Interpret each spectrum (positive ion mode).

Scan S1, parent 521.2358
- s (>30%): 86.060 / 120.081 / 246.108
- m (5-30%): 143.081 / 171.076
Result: Composition C23H33N6O8+; not identified further. It comes off at 155 s.
Annotated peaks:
  86.060 = C4H8NO+
  120.081 = C8H10N+
  143.081 = C6H11N2O2+
  171.076 = C7H11N2O3+
  246.108 = C9H16N3O5+

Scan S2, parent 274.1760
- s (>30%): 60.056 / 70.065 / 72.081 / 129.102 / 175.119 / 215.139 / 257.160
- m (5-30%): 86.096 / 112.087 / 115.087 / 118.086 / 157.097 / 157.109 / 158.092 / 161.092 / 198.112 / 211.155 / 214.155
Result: Likely formula C12H23N3O4 ([M+H]+, ion C12H24N3O4+). It comes off at 152 s.
Annotated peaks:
  70.065 = C4H8N+
  72.081 = C4H10N+
  86.096 = C5H12N+
  112.087 = C5H10N3+
  115.087 = C5H11N2O+
  118.086 = C5H12NO2+
  129.102 = C6H13N2O+
  157.097 = C7H13N2O2+
  158.092 = C6H12N3O2+
  161.092 = C6H13N2O3+
  198.112 = C10H16NO3+ loss of C2H8N2O
  214.155 = C10H20N3O2+ loss of C2H4O2
  215.139 = C10H19N2O3+ loss of C2H5NO

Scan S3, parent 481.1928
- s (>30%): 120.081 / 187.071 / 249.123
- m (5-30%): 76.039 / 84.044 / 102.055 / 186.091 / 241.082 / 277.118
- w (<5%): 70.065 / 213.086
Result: Likely formula C21H28N4O9 ([M+H]+, ion C21H29N4O9+). Likely class: Polypeptides. It comes off at 141 s.
Annotated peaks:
  70.065 = C4H8N+
  76.039 = C2H6NO2+
  84.044 = C4H6NO+
  102.055 = C4H8NO2+
  120.081 = C8H10N+
  186.091 = C12H12NO+
  187.071 = C7H11N2O4+
  213.086 = C9H13N2O4+
  241.082 = C10H13N2O5+
  249.123 = C13H17N2O3+
  277.118 = C14H17N2O4+
Structure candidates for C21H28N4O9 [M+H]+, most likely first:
  NC(Cc1ccccc1)C(=O)NC(CCC(=O)O)C(=O)NC(CCC(=O)O)C(=O)NCC(=O)O (in silico) 0.20
  other 0.80

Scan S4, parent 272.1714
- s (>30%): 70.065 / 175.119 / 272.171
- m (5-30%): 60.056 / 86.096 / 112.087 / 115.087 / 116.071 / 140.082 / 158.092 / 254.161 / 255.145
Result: [M+H]+ of C11H21N5O3. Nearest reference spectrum Prolylarginine, N=C(N)NCCCC(NC(=O)C1CCCN1)C(=O)O; the fit is partial, so an isomer is as likely. It comes off at 145 s.
Annotated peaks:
  70.065 = C4H8N+
  112.087 = C5H10N3+
  115.087 = C5H11N2O+
  116.071 = C5H10NO2+
  140.082 = C6H10N3O+
  158.092 = C6H12N3O2+
  175.119 = C6H15N4O2+ loss of C5H7NO
  254.161 = C11H20N5O2+ loss of H2O
  255.145 = C11H19N4O3+ loss of NH3
  272.171 = C11H22N5O3+ precursor

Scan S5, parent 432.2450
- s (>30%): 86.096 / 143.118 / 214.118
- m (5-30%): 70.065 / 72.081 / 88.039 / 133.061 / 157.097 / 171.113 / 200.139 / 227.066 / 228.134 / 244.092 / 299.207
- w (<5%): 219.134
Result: Likely formula C18H33N5O7 ([M+H]+, ion C18H34N5O7+). It comes off at 150 s.
Annotated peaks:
  70.065 = C4H8N+
  72.081 = C4H10N+
  86.096 = C5H12N+
  88.039 = C3H6NO2+
  133.061 = C4H9N2O3+
  143.118 = C7H15N2O+
  157.097 = C7H13N2O2+
  171.113 = C8H15N2O2+
  200.139 = C9H18N3O2+
  214.118 = C9H16N3O3+
  219.134 = C9H19N2O4+
  227.066 = C9H11N2O5+
  228.134 = C10H18N3O3+
  244.092 = C9H14N3O5+
  299.207 = C14H27N4O3+

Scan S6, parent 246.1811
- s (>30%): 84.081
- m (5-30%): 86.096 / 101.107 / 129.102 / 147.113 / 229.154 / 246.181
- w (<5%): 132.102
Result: Likely formula C11H23N3O3 ([M+H]+, ion C11H24N3O3+). Likely class: Carboxylic acids and derivatives. It comes off at 152 s.
Annotated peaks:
  84.081 = C5H10N+
  86.096 = C5H12N+
  101.107 = C5H13N2+
  129.102 = C6H13N2O+
  132.102 = C6H14NO2+
  147.113 = C6H15N2O2+ loss of C5H9NO
  229.154 = C11H21N2O3+ loss of NH3
  246.181 = C11H24N3O3+ precursor
Structure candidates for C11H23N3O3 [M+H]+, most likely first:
  Lysylvaline, CC(C)C(NC(=O)C(N)CCCCN)C(=O)O 0.30
  Valyllysine, CC(C)C(N)C(=O)NC(CCCCN)C(=O)O 0.05
  other 0.65

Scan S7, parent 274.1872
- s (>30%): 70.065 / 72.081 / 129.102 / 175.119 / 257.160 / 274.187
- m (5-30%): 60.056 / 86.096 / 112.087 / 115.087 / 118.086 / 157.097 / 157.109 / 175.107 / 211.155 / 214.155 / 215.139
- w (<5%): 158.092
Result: Likely formula C11H23N5O3 ([M+H]+, ion C11H24N5O3+). It comes off at 153 s.
Annotated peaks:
  70.065 = C4H8N+
  72.081 = C4H10N+
  86.096 = C5H12N+
  112.087 = C5H10N3+
  115.087 = C5H11N2O+
  118.086 = C5H12NO2+
  129.102 = C6H13N2O+
  157.097 = C7H13N2O2+
  157.109 = C6H13N4O+
  158.092 = C6H12N3O2+
  175.107 = C7H15N2O3+ loss of C4H9N3
  175.119 = C6H15N4O2+ loss of C5H9NO
  211.155 = C10H19N4O+ loss of CH5NO2
  214.155 = C10H20N3O2+ loss of CH4N2O
  215.139 = C10H19N2O3+ loss of CH5N3
  257.160 = C11H21N4O3+ loss of NH3
  274.187 = C11H24N5O3+ precursor

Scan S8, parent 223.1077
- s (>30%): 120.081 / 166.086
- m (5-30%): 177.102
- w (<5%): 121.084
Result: Neutral formula C11H14N2O3 ([M+H]+); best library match Glycyl-L-phenylalanine, SMILES NCC(=O)NC(Cc1ccccc1)C(=O)O. Regioisomers cannot be ruled out by MS2. It comes off at 154 s.
Annotated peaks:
  120.081 = C8H10N+ phenylalanine immonium
  166.086 = C9H12NO2+ (*NC(Cc1ccccc1)C(=O)O)
  177.102 = C10H13N2O+ loss of CH2O2

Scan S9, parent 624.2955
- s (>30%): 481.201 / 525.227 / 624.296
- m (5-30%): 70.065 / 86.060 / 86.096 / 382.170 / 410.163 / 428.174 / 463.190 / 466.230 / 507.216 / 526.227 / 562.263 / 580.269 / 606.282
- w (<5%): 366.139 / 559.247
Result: Likely formula C25H43N7O10 ([M+Na]+, ion C25H43N7NaO10+). It comes off at 151 s.
Annotated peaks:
  70.065 = C4H8N+
  86.060 = C4H8NO+
  86.096 = C5H12N+
  410.163 = C12H24N7O9+
  463.190 = C18H28N6NaO7+
  481.201 = C18H30N6NaO8+
  507.216 = C20H32N6NaO8+
  525.227 = C20H34N6NaO9+ loss of C5H9NO
  580.269 = C23H39N7NaO9+ loss of C2H4O
  624.296 = C25H43N7NaO10+ precursor

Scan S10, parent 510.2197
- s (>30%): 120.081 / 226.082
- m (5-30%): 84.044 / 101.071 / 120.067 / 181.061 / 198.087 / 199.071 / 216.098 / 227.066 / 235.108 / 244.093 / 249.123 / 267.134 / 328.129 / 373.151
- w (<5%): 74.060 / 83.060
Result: Likely formula C22H31N5O9 ([M+H]+, ion C22H32N5O9+). Likely class: Polypeptides. It comes off at 152 s.
Annotated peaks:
  74.060 = C3H8NO+
  83.060 = C4H7N2+
  84.044 = C4H6NO+
  101.071 = C4H9N2O+
  120.081 = C8H10N+
  181.061 = C8H9N2O3+
  198.087 = C8H12N3O3+
  199.071 = C8H11N2O4+
  216.098 = C8H14N3O4+
  226.082 = C9H12N3O4+
  227.066 = C9H11N2O5+
  235.108 = C12H15N2O3+
  244.093 = C9H14N3O5+
  249.123 = C13H17N2O3+
  267.134 = C13H19N2O4+
  328.129 = C17H18N3O4+
  373.151 = C18H21N4O5+
Structure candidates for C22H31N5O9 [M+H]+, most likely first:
  CC(O)C(NC(=O)C(Cc1ccccc1)NC(=O)C(CC(=O)O)NC(=O)C(N)CCC(N)=O)C(=O)O (in silico) 0.19
  other 0.81

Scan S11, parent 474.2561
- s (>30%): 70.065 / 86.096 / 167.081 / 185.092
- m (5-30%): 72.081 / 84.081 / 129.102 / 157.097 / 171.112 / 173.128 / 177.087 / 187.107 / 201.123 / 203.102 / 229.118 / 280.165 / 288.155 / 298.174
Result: Likely formula C20H35N5O8 ([M+H]+, ion C20H36N5O8+). It comes off at 155 s.
Annotated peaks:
  70.065 = C4H8N+
  72.081 = C4H10N+
  84.081 = C5H10N+
  86.096 = C5H12N+
  129.102 = C6H13N2O+
  157.097 = C7H13N2O2+
  167.081 = C8H11N2O2+
  171.112 = C8H15N2O2+
  173.128 = C8H17N2O2+
  177.087 = C6H13N2O4+
  185.092 = C8H13N2O3+
  187.107 = C8H15N2O3+
  201.123 = C9H17N2O3+
  203.102 = C8H15N2O4+
  229.118 = C10H17N2O4+
  280.165 = C14H22N3O3+
  288.155 = C12H22N3O5+

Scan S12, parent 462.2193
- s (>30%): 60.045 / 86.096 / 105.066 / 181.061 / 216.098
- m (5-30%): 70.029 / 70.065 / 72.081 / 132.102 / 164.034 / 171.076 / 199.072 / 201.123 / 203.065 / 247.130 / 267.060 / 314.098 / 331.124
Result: Likely formula C18H31N5O9 ([M+H]+, ion C18H32N5O9+). It comes off at 146 s.
Annotated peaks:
  60.045 = C2H6NO+
  70.029 = C3H4NO+
  70.065 = C4H8N+
  72.081 = C4H10N+
  86.096 = C5H12N+
  105.066 = C3H9N2O2+
  132.102 = C6H14NO2+
  164.034 = C8H6NO3+
  171.076 = C7H11N2O3+
  181.061 = C8H9N2O3+
  199.072 = C8H11N2O4+
  201.123 = C9H17N2O3+
  216.098 = C8H14N3O4+
  314.098 = C12H16N3O7+
  331.124 = C12H19N4O7+
Structure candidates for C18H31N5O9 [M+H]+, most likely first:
  CCC(C)C(NC(=O)C(CC(=O)O)NC(=O)C(CCC(N)=O)NC(=O)C(N)CO)C(=O)O (in silico) 0.09
  CC(C)CC(NC(=O)C(CC(=O)O)NC(=O)C(CCC(N)=O)NC(=O)C(N)CO)C(=O)O (in silico) 0.04
  other 0.87

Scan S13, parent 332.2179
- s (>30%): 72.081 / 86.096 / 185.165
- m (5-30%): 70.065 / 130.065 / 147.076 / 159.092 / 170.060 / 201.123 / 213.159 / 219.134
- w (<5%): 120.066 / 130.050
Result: Likely formula C15H29N3O5 ([M+H]+, ion C15H30N3O5+). It comes off at 147 s.
Annotated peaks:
  70.065 = C4H8N+
  72.081 = C4H10N+
  86.096 = C5H12N+
  120.066 = C4H10NO3+
  130.050 = C5H8NO3+
  130.065 = C9H8N+
  147.076 = C5H11N2O3+
  159.092 = C10H11N2+
  170.060 = C11H8NO+
  185.165 = C10H21N2O+
  201.123 = C9H17N2O3+
  213.159 = C11H21N2O2+
  219.134 = C9H19N2O4+

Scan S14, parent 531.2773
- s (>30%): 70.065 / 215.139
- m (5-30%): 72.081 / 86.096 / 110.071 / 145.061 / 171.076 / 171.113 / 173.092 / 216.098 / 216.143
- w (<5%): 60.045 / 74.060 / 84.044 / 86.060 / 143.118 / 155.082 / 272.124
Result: Likely formula C22H38N6O9 ([M+H]+, ion C22H39N6O9+). It comes off at 154 s.
Annotated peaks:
  60.045 = C2H6NO+
  70.065 = C4H8N+
  72.081 = C4H10N+
  74.060 = C3H8NO+
  84.044 = C4H6NO+
  86.060 = C4H8NO+
  86.096 = C5H12N+
  110.071 = C5H8N3+
  143.118 = C7H15N2O+
  145.061 = C5H9N2O3+
  155.082 = C7H11N2O2+
  171.076 = C7H11N2O3+
  171.113 = C8H15N2O2+
  173.092 = C7H13N2O3+
  215.139 = C10H19N2O3+
  216.098 = C8H14N3O4+
  272.124 = C11H18N3O5+

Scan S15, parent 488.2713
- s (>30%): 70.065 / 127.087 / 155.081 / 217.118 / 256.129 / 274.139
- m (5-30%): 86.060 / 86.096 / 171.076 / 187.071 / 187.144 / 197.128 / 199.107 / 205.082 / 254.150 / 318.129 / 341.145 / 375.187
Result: Likely formula C21H37N5O8 ([M+H]+, ion C21H38N5O8+). Likely class: Polypeptides. It comes off at 148 s.
Annotated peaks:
  70.065 = C4H8N+
  86.060 = C4H8NO+
  86.096 = C5H12N+
  127.087 = C6H11N2O+
  155.081 = C7H11N2O2+
  171.076 = C7H11N2O3+
  187.071 = C7H11N2O4+
  187.144 = C9H19N2O2+
  197.128 = C10H17N2O2+
  199.107 = C9H15N2O3+
  205.082 = C7H13N2O5+
  217.118 = C9H17N2O4+
  254.150 = C12H20N3O3+
  256.129 = C11H18N3O4+
  274.139 = C11H20N3O5+
  318.129 = C12H20N3O7+
  341.145 = C14H21N4O6+
  375.187 = C15H27N4O7+

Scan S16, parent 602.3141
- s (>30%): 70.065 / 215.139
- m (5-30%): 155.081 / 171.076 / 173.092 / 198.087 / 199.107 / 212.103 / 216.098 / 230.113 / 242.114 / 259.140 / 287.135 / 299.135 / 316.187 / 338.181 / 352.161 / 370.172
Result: Likely formula C25H43N7O10 ([M+H]+, ion C25H44N7O10+). It comes off at 149 s.
Annotated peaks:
  70.065 = C4H8N+
  155.081 = C7H11N2O2+
  171.076 = C7H11N2O3+
  173.092 = C7H13N2O3+
  198.087 = C8H12N3O3+
  199.107 = C9H15N2O3+
  212.103 = C9H14N3O3+
  215.139 = C10H19N2O3+
  216.098 = C8H14N3O4+
  230.113 = C9H16N3O4+
  242.114 = C10H16N3O4+
  259.140 = C10H19N4O4+
  287.135 = C11H19N4O5+

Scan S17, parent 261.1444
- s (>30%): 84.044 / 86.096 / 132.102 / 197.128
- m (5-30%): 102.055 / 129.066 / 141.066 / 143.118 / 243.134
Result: Likely formula C11H20N2O5 ([M+H]+, ion C11H21N2O5+). It comes off at 143 s.
Annotated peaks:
  84.044 = C4H6NO+
  86.096 = C5H12N+
  102.055 = C4H8NO2+
  129.066 = C5H9N2O2+
  132.102 = C6H14NO2+
  141.066 = C6H9N2O2+
  143.118 = C7H15N2O+
  197.128 = C10H17N2O2+ loss of CH2O2 + H2O
  243.134 = C11H19N2O4+ loss of H2O
Structure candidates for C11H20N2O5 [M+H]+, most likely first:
  glutamylisoleucine, CCC(C)C(NC(=O)C(N)CCC(=O)O)C(=O)O 0.43
  Glu-Leu, CC(C)CC(NC(=O)C(N)CCC(=O)O)C(=O)O 0.03
  gamma-Glu-Ile, CCC(C)C(NC(=O)CCC(N)C(=O)O)C(=O)O 0.03
  other 0.51

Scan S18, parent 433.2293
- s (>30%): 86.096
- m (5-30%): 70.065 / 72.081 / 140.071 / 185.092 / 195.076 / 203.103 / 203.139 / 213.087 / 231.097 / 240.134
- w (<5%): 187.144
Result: Likely formula C18H32N4O8 ([M+H]+, ion C18H33N4O8+). Likely class: Polypeptides. It comes off at 147 s.
Annotated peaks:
  70.065 = C4H8N+
  72.081 = C4H10N+
  86.096 = C5H12N+
  140.071 = C7H10NO2+
  185.092 = C8H13N2O3+
  187.144 = C9H19N2O2+
  195.076 = C9H11N2O3+
  203.103 = C8H15N2O4+
  203.139 = C9H19N2O3+
  213.087 = C9H13N2O4+
  231.097 = C9H15N2O5+
  240.134 = C11H18N3O3+
Structure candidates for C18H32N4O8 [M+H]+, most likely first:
  CCC(C)C(NC(=O)C(NC(=O)C(N)CCC(=O)O)C(C)O)C(=O)NC(C)C(=O)O (in silico) 0.10
  other 0.90

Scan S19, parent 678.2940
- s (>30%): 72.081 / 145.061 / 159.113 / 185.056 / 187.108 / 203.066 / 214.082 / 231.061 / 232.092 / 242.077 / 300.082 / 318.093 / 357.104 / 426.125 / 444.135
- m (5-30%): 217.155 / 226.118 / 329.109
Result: Likely formula C26H43N7O14 ([M+H]+, ion C26H44N7O14+). Likely class: Polypeptides. It comes off at 155 s.
Annotated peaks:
  72.081 = C4H10N+
  145.061 = C5H9N2O3+
  159.113 = C7H15N2O2+
  185.056 = C7H9N2O4+
  187.108 = C8H15N2O3+
  203.066 = C7H11N2O5+
  214.082 = C8H12N3O4+
  217.155 = C10H21N2O3+
  226.118 = C10H16N3O3+
  231.061 = C8H11N2O6+
  232.092 = C8H14N3O5+
  242.077 = C9H12N3O5+
  300.082 = C11H14N3O7+
  318.093 = C11H16N3O8+

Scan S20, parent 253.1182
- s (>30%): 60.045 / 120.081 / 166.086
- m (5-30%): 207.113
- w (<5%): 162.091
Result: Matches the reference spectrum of Ser-phe. Formula C12H16N2O4, ion [M+H]+, structure c1ccccc1CC(NC(=O)C(N)CO)C(=O)O. It comes off at 153 s.
Annotated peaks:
  60.045 = C2H6NO+
  120.081 = C8H10N+ phenylalanine immonium
  162.091 = C10H12NO+ loss of C2H5NO3
  166.086 = C9H12NO2+ (*NC(Cc1ccccc1)C(=O)O)
  207.113 = C11H15N2O2+ loss of CH2O2

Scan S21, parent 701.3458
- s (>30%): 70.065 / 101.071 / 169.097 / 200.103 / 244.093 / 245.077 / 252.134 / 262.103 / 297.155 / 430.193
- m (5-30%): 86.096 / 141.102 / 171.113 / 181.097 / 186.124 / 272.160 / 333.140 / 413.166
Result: Likely formula C29H48N8O12 ([M+H]+, ion C29H49N8O12+). It comes off at 146 s.
Annotated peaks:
  70.065 = C4H8N+
  86.096 = C5H12N+
  101.071 = C4H9N2O+
  141.102 = C7H13N2O+
  169.097 = C8H13N2O2+
  171.113 = C8H15N2O2+
  181.097 = C9H13N2O2+
  186.124 = C8H16N3O2+
  200.103 = C8H14N3O3+
  244.093 = C9H14N3O5+
  245.077 = C9H13N2O6+
  252.134 = C12H18N3O3+
  262.103 = C9H16N3O6+
  272.160 = C12H22N3O4+
  297.155 = C13H21N4O4+

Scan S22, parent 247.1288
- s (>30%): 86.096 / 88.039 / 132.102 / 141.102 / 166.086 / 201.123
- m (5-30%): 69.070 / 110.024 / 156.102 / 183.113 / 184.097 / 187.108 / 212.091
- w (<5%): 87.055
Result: [M+H]+ of aspartylleucine (C10H18N2O5); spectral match. NC(CC(=O)O)C(=O)NC(CC(C)C)C(=O)O No standard was run, so an isomer is possible. It comes off at 142 s.
Annotated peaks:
  69.070 = C5H9+
  86.096 = C5H12N+
  87.055 = C3H7N2O+
  88.039 = C3H6NO2+
  110.024 = C5H4NO2+
  132.102 = C6H14NO2+
  141.102 = C7H13N2O+
  156.102 = C8H14NO2+ loss of C2H5NO3
  166.086 = C9H12NO2+ loss of CH7NO3
  183.113 = C9H15N2O2+ loss of CH2O2 + H2O
  184.097 = C9H14NO3+ loss of CH5NO2
  187.108 = C8H15N2O3+ loss of C2H4O2
  201.123 = C9H17N2O3+ loss of CH2O2
  212.091 = C10H14NO4+ loss of H2O + NH3

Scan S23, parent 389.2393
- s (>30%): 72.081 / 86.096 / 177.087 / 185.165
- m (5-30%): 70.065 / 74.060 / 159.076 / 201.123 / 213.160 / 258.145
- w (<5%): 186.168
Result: Likely formula C17H32N4O6 ([M+H]+, ion C17H33N4O6+). It comes off at 141 s.
Annotated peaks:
  70.065 = C4H8N+
  72.081 = C4H10N+
  74.060 = C3H8NO+
  86.096 = C5H12N+
  159.076 = C6H11N2O3+
  177.087 = C6H13N2O4+
  185.165 = C10H21N2O+
  201.123 = C9H17N2O3+
  213.160 = C11H21N2O2+
  258.145 = C11H20N3O4+

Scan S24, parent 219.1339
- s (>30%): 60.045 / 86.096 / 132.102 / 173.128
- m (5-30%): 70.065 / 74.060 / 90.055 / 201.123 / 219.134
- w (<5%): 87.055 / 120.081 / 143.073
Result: [M+H]+ of Serylleucine (C9H18N2O4); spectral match. CC(C)CC(NC(=O)C(N)CO)C(=O)O Isomers are not excluded. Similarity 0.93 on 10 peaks. It comes off at 143 s.
Annotated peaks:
  60.045 = C2H6NO+
  70.065 = C4H8N+
  86.096 = C5H12N+
  87.055 = C3H7N2O+
  90.055 = C3H8NO2+
  132.102 = C6H14NO2+ loss of C3H5NO2
  173.128 = C8H17N2O2+ loss of CH2O2
  201.123 = C9H17N2O3+ loss of H2O
  219.134 = C9H19N2O4+ precursor

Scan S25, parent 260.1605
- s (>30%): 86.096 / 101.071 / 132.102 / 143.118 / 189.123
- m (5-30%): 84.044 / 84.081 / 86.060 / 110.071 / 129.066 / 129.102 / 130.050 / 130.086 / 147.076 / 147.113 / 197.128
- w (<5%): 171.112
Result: Composition C11H22N3O4+; not identified further. It comes off at 153 s.
Annotated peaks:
  84.044 = C4H6NO+
  84.081 = C5H10N+
  86.060 = C4H8NO+
  86.096 = C5H12N+
  101.071 = C4H9N2O+
  110.071 = C5H8N3+
  129.066 = C5H9N2O2+
  129.102 = C6H13N2O+
  130.050 = C5H8NO3+
  130.086 = C6H12NO2+
  132.102 = C6H14NO2+
  143.118 = C7H15N2O+
  147.076 = C5H11N2O3+
  147.113 = C6H15N2O2+
  171.112 = C8H15N2O2+ loss of C3H7NO2
  189.123 = C8H17N2O3+ loss of C3H5NO
  197.128 = C10H17N2O2+ loss of CH5NO2

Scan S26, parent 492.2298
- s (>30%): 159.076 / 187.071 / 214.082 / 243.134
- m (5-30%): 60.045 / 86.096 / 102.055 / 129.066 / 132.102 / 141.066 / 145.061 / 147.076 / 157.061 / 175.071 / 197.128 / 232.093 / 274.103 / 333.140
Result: Likely formula C19H33N5O10 ([M+H]+, ion C19H34N5O10+). It comes off at 149 s.
Annotated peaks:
  60.045 = C2H6NO+
  86.096 = C5H12N+
  102.055 = C4H8NO2+
  129.066 = C5H9N2O2+
  132.102 = C6H14NO2+
  141.066 = C6H9N2O2+
  145.061 = C5H9N2O3+
  147.076 = C5H11N2O3+
  157.061 = C6H9N2O3+
  159.076 = C6H11N2O3+
  175.071 = C6H11N2O4+
  187.071 = C7H11N2O4+
  197.128 = C10H17N2O2+
  214.082 = C8H12N3O4+
  232.093 = C8H14N3O5+
  243.134 = C11H19N2O4+
  274.103 = C10H16N3O6+
  333.140 = C12H21N4O7+
Structure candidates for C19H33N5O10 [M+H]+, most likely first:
  CC(C)CC(NC(=O)C(CCC(=O)O)NC(=O)CNC(=O)C(CO)NC(=O)C(N)CO)C(=O)O (in silico) 0.12
  other 0.88

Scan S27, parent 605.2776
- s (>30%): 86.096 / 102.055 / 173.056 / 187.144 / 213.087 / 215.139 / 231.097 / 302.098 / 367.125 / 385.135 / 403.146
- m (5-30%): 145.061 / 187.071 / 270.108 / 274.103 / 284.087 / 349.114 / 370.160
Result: Likely formula C24H40N6O12 ([M+H]+, ion C24H41N6O12+). Likely class: Polypeptides. It comes off at 152 s.
Annotated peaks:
  86.096 = C5H12N+
  102.055 = C4H8NO2+
  145.061 = C5H9N2O3+
  173.056 = C6H9N2O4+
  187.071 = C7H11N2O4+
  187.144 = C9H19N2O2+
  213.087 = C9H13N2O4+
  215.139 = C10H19N2O3+
  231.097 = C9H15N2O5+
  270.108 = C11H16N3O5+
  274.103 = C10H16N3O6+
  284.087 = C11H14N3O6+
  302.098 = C11H16N3O7+
  349.114 = C14H21O10+
  370.160 = C16H24N3O7+
  403.146 = C15H23N4O9+

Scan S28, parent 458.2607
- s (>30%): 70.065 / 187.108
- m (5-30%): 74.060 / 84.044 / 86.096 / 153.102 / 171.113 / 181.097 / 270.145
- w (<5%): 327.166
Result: Likely formula C20H35N5O7 ([M+H]+, ion C20H36N5O7+). It comes off at 149 s.
Annotated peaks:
  70.065 = C4H8N+
  74.060 = C3H8NO+
  84.044 = C4H6NO+
  86.096 = C5H12N+
  153.102 = C8H13N2O+
  171.113 = C8H15N2O2+
  181.097 = C9H13N2O2+
  187.108 = C8H15N2O3+
  270.145 = C12H20N3O4+
  327.166 = C14H23N4O5+

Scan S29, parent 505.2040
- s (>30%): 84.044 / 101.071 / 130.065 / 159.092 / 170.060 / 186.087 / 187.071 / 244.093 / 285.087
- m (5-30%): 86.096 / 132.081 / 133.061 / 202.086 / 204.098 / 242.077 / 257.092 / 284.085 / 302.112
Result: Likely formula C22H28N6O8 ([M+H]+, ion C22H29N6O8+). Likely class: Polypeptides. It comes off at 142 s.
Annotated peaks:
  84.044 = C4H6NO+
  86.096 = C5H12N+
  101.071 = C4H9N2O+
  130.065 = C9H8N+
  132.081 = C9H10N+
  133.061 = C4H9N2O3+
  159.092 = C10H11N2+
  170.060 = C11H8NO+
  186.087 = C7H12N3O3+
  187.071 = C7H11N2O4+
  202.086 = C12H12NO2+
  204.098 = C7H14N3O4+
  242.077 = C9H12N3O5+
  244.093 = C9H14N3O5+
  257.092 = C14H13N2O3+
  284.085 = C6H14N5O8+
  285.087 = C15H13N2O4+
Structure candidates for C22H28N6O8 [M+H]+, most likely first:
  NC(=O)CCC(NC(=O)C(CC(=O)O)NC(=O)C(N)Cc1c[nH]c2ccccc12)C(=O)NCC(=O)O (in silico) 0.22
  other 0.78

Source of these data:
Study organism: Mammalia
Instrument: Q Exactive
Preparation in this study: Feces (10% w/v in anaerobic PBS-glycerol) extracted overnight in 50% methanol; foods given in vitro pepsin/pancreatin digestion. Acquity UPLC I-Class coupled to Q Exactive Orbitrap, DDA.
Material: in vitro digested food
Extract: 50% methanol
Method: LC-MS/MS, Q Exactive, DDA
Dataset: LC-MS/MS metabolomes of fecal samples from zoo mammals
Tags: Feces
Accession: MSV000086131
